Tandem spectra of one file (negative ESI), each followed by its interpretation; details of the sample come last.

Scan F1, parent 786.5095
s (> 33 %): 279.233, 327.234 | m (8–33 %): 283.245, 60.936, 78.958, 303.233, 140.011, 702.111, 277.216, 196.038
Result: phosphatidylethanolamine; PE 40:8; C45H74NO8P; [M-H]-. Retention time: 561 s.
Assigned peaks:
  140.011 = C2H7NO4P-
  196.038 = C5H11NO5P-
  279.233 = C18H31O2-
  283.245 = C21H31-
  327.234 = C22H31O2-

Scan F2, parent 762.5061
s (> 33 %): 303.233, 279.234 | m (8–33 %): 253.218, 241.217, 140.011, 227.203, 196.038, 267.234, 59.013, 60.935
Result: phosphatidylethanolamine; PE 18:2_20:4; C43H74NO8P; [M-H]-. Retention time: 562 s.
Assigned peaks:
  140.011 = C6H4O4-•
  196.038 = C5H11NO5P-
  227.203 = C14H27O2-
  253.218 = C16H29O2-
  267.234 = C17H31O2-
  279.234 = C18H31O2-
  303.233 = C20H31O2-

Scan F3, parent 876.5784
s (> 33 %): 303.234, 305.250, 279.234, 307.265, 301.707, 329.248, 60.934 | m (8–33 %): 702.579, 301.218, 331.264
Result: Likely formula C48H82NO8P ([M+HCOO]-, ion C49H83NO10P-). Retention time: 561 s.
Assigned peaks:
  279.234 = C18H31O2-
  301.218 = C20H29O2-
  303.234 = C20H31O2-
  305.250 = C20H33O2-
  307.265 = C20H35O2-
  331.264 = C22H35O2-

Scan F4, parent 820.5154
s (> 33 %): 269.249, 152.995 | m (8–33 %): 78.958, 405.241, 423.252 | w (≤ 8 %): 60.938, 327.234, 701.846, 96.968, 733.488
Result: Ion formula C45H75NO10P-; adduct and structure open. Retention time: 567 s.
Assigned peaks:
  269.249 = C17H33O2-
  327.234 = C22H31O2-
  423.252 = C20H40O7P-

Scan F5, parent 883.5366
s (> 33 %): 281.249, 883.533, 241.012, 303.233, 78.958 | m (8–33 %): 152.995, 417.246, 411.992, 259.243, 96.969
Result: Lipid: PI 18:1_20:4 (C47H81O13P, [M-H]-). Retention time: 562 s.
Assigned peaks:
  241.012 = C6H10O8P-
  303.233 = C20H31O2-
  417.246 = C28H33O3-
  883.533 = precursor

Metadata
Organism or sample type: Danio rerio
Mass spectrometer: Thermo Q Exactive HF-X Orbitrap
Method: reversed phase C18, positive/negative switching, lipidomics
Time: 4 weeks
Genotype: tango2 mutant
Material: muscle
This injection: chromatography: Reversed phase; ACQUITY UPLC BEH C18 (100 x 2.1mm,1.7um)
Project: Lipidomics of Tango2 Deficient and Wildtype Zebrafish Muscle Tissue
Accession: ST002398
